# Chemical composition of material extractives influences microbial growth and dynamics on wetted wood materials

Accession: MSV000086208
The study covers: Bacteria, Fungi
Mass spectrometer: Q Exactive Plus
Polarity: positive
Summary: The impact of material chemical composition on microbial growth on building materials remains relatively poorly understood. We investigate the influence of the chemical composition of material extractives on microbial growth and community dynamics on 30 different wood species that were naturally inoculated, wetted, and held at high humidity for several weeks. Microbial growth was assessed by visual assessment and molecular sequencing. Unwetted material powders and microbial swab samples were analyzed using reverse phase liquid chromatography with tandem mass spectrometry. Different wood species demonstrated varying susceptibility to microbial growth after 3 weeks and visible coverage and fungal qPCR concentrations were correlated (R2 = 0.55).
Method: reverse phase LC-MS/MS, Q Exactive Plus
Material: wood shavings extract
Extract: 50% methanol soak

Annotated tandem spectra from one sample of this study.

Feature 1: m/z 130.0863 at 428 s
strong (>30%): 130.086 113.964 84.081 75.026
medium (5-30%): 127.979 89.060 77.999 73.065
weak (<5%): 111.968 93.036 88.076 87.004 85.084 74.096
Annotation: C6H12NO2+; most likely C6H11NO2 as [M+H]+. No structure assigned. (p = 0.97).
Peak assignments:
- 73.065 C4H9O+
- 84.081 C5H10N+
- 89.060 C4H9O2+
- 130.086 precursor
Ranked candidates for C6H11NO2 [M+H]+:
- Pipecolic acid, O=C(O)C1CCCCN1 (11%)
- cycloleucine, NC1(C(=O)O)CCCC1 (4%)
- none of these (85%)

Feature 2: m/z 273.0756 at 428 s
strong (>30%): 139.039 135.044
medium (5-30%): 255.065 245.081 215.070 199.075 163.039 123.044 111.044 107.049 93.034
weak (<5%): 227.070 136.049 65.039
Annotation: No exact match. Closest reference: Dihydrodaidzein, O=C1c2ccc(O)cc2OCC1c1ccc(O)cc1 ([M+H]+ 257.0808), shifted by +15.9949 (+O). Likely C15H12O5, observed as [M+H]+. Suggests an extra oxygen (hydroxylated or oxidized form). The link is tentative.
Peak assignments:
- 93.034 C6H5O+
- 107.049 C7H7O+
- 111.044 C6H7O2+
- 123.044 C7H7O2+
- 135.044 C8H7O2+
- 139.039 C7H7O3+
- 163.039 C9H7O3+
- 199.075 C13H11O2+
- 215.070 C13H11O3+
- 227.070 C14H11O3+
- 245.081 C14H13O4+
- 255.065 C15H11O4+

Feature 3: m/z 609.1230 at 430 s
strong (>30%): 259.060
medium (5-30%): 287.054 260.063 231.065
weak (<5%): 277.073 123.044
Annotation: Ion formula C30H25O14+; adduct and structure open. (p = 0.96).
Peak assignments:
- 123.044 C7H7O2+
- 231.065 C13H11O4+
- 259.060 C14H11O5+
- 287.054 C15H11O6+
Ranked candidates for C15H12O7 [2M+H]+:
- Taxifolin, O=C1c2c(O)cc(O)cc2OC(c2ccc(O)c(O)c2)C1O (30%)
- alphitonin, O=C1c2c(O)cc(O)cc2OC1(O)Cc1ccc(O)c(O)c1 (28%)
- O=C1c2c(O)cc(O)cc2OC(c2c(O)cccc2O)C1O (7%)
- O=C1c2c(O)cc(O)cc2OC(c2cc(O)cc(O)c2)C1O (4%)
- none of these (31%)

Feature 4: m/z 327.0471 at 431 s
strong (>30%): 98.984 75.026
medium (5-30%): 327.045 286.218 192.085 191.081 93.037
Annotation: Ion formula C15H12NaO7+; adduct and structure open. Another ion of the same compound would help confirm this. (p = 0.91)

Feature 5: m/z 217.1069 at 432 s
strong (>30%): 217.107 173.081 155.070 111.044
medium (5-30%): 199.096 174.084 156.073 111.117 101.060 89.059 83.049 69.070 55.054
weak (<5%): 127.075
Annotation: Ion formula C10H17O5+; adduct and structure open. (p = 0.99).
Peak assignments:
- 55.054 C4H7+
- 69.070 C5H9+
- 83.049 C5H7O+
- 89.059 C4H9O2+
- 101.060 C5H9O2+
- 111.044 C6H7O2+
- 111.117 C8H15+
- 127.075 C7H11O2+
- 155.070 C8H11O3+
- 173.081 C8H13O4+
- 199.096 C10H15O4+
- 217.107 precursor

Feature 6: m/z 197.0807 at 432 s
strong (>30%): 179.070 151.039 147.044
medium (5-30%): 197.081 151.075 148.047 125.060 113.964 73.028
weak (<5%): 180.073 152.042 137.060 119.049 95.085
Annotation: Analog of Vanillylmandelic acid (COc1cc(C(O)C(=O)O)ccc1O); mass difference -1.9793, +CH2 -O. Likely C10H12O4, observed as [M+H]+. The link is tentative.
Peak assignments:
- 125.060 C7H9O2+
- 137.060 C8H9O2+
- 147.044 C9H7O2+
- 151.039 C8H7O3+
- 151.075 C9H11O2+
- 179.070 C10H11O3+
- 197.081 precursor

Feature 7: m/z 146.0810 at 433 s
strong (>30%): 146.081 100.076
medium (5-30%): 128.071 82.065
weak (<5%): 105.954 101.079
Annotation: Ion formula C6H12NO3+; adduct and structure open. Class: Carboxylic acids and derivatives. (p = 1.00).
Peak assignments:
- 82.065 C5H8N+
- 100.076 C5H10NO+
- 128.071 C6H10NO2+
- 146.081 precursor

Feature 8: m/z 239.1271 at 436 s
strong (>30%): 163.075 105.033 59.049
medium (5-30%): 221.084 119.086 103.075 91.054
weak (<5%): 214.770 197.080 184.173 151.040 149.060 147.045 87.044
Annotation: C13H19O4+; most likely C13H18O4 as [M+H]+. No structure assigned. (p = 0.97).
Peak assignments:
- 59.049 C3H7O+
- 87.044 C4H7O2+
- 91.054 C7H7+
- 103.075 C5H11O2+
- 105.033 C7H5O+
- 119.086 C9H11+
- 163.075 C10H11O2+
- 197.080 C10H13O4+
Ranked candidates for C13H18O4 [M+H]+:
- 2-[2-(2-methoxyethoxy)ethoxy]-1-phenylethanone, COCCOCCOCC(=O)c1ccccc1 (14%)
- 1-(2-hydroxypropoxy)propan-2-yl benzoate, CC(O)COCC(C)OC(=O)c1ccccc1 (9%)
- none of these (77%)

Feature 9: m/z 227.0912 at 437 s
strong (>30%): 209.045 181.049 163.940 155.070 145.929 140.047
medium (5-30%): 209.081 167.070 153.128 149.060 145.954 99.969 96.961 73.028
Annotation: Ion formula C11H15O5+; adduct and structure open. (p = 0.99).
Peak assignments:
- 73.028 C3H5O2+
- 140.047 C7H8O3+•
- 149.060 C9H9O2+
- 155.070 C8H11O3+
- 167.070 C9H11O3+
- 181.049 C9H9O4+
- 209.081 C11H13O4+
Ranked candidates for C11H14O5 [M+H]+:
- COc1cc(C(=O)CCO)cc(OC)c1O (38%)
- 3,5-dimethoxy-4-ethoxybenzoic acid, CCOc1c(OC)cc(C(=O)O)cc1OC (4%)
- 3-hydroxy-1-(3-hydroxy-4,5-dimethoxyphenyl)propan-1-one, COc1cc(C(=O)CCO)cc(O)c1OC (3%)
- none of these (55%)

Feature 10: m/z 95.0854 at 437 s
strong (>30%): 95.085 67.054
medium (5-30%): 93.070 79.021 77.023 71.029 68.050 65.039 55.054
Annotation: Ion formula C7H11+; adduct and structure open. May be an in-source fragment. (p = 1.00).
Peak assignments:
- 55.054 C4H7+
- 65.039 C5H5+
- 67.054 C5H7+
- 95.085 precursor

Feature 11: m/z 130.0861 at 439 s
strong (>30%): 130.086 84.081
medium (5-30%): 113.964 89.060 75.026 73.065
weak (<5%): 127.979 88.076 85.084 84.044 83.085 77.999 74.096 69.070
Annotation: C6H12NO2+; most likely C6H11NO2 as [M+H]+. No structure assigned. (p = 0.98).
Peak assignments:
- 73.065 C4H9O+
- 84.081 C5H10N+
- 89.060 C4H9O2+
- 130.086 precursor

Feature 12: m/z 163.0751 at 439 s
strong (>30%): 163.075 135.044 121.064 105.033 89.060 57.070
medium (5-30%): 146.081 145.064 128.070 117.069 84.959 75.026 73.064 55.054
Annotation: Ion formula C10H11O2+; adduct and structure open. May be an in-source fragment. (p = 1.00).
Peak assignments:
- 55.054 C4H7+
- 105.033 C7H5O+
- 117.069 C9H9+
- 121.064 C8H9O+
- 135.044 C8H7O2+
- 145.064 C10H9O+
- 163.075 precursor

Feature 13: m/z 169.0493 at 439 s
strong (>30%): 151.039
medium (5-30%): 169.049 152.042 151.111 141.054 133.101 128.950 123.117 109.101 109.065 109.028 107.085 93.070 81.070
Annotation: C8H9O4+; most likely C8H8O4 as [M+H]+. No structure assigned. (p = 0.93).
Peak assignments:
- 81.070 C6H9+
- 109.028 C6H5O2+
- 141.054 C7H9O3+
- 151.039 C8H7O3+
- 169.049 precursor

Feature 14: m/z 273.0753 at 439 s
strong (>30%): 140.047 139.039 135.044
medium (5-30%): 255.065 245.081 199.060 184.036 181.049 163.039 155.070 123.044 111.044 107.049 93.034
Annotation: C15H13O5+; most likely C15H12O5 as [M+H]+. No structure assigned. (p = 0.87).
Peak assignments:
- 93.034 C6H5O+
- 107.049 C7H7O+
- 111.044 C6H7O2+
- 123.044 C7H7O2+
- 135.044 C8H7O2+
- 139.039 C7H7O3+
- 140.047 C7H8O3+•
- 163.039 C9H7O3+
- 181.049 C9H9O4+
- 184.036 C8H8O5+•
- 245.081 C14H13O4+
- 255.065 C15H11O4+

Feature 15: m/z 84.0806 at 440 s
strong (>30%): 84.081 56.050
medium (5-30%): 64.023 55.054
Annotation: C5H10N+; most likely C5H9N as [M+H]+. No structure assigned. (p = 0.97).
Peak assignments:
- 55.054 C4H7+
- 56.050 C3H6N+
- 84.081 precursor
Ranked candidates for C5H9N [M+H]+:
- Pentanenitrile, CCCCC#N (24%)
- 2-methyl-1-azabicyclo[1.1.1]pentane, CC1C2CN1C2 (14%)
- 2-Methylbutyronitrile, CCC(C)C#N (5%)
- none of these (57%)

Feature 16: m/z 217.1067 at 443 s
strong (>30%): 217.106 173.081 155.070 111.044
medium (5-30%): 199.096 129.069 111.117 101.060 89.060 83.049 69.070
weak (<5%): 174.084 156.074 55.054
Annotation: Ion formula C10H17O5+; adduct and structure open. (p = 0.99).
Peak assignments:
- 55.054 C4H7+
- 69.070 C5H9+
- 83.049 C5H7O+
- 89.060 C4H9O2+
- 101.060 C5H9O2+
- 111.044 C6H7O2+
- 111.117 C8H15+
- 155.070 C8H11O3+
- 173.081 C8H13O4+
- 199.096 C10H15O4+
- 217.106 precursor

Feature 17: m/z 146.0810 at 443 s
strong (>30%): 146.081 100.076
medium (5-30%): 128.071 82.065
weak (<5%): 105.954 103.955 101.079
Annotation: Ion formula C6H12NO3+; adduct and structure open. Class: Carboxylic acids and derivatives. (p = 1.00).
Peak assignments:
- 82.065 C5H8N+
- 100.076 C5H10NO+
- 128.071 C6H10NO2+
- 146.081 precursor

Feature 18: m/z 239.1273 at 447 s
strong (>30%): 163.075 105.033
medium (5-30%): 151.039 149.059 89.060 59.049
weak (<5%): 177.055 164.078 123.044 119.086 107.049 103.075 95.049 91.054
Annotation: C13H19O4+; most likely C13H18O4 as [M+H]+. No structure assigned. (p = 0.97).
Peak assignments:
- 59.049 C3H7O+
- 89.060 C4H9O2+
- 105.033 C7H5O+
- 149.059 C9H9O2+
- 151.039 C8H7O3+
- 163.075 C10H11O2+
Ranked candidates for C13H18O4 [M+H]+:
- 2-[2-(2-methoxyethoxy)ethoxy]-1-phenylethanone, COCCOCCOCC(=O)c1ccccc1 (14%)
- 1-(2-hydroxypropoxy)propan-2-yl benzoate, CC(O)COCC(C)OC(=O)c1ccccc1 (9%)
- none of these (77%)

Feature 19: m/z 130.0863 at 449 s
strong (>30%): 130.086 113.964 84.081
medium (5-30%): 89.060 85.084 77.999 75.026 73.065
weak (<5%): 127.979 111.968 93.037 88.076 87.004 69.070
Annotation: C6H12NO2+; most likely C6H11NO2 as [M+H]+. No structure assigned. (p = 0.97).
Peak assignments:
- 73.065 C4H9O+
- 84.081 C5H10N+
- 89.060 C4H9O2+
- 130.086 precursor
Ranked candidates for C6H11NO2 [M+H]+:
- Pipecolic acid, O=C(O)C1CCCCN1 (11%)
- cycloleucine, NC1(C(=O)O)CCCC1 (4%)
- none of these (85%)

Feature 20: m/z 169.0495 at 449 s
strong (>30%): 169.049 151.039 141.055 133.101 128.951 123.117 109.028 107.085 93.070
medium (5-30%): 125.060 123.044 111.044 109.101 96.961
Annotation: C8H9O4+; most likely C8H8O4 as [M+H]+. No structure assigned. (p = 0.94).
Peak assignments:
- 109.028 C6H5O2+
- 111.044 C6H7O2+
- 123.044 C7H7O2+
- 125.060 C7H9O2+
- 141.055 C7H9O3+
- 151.039 C8H7O3+
- 169.049 precursor
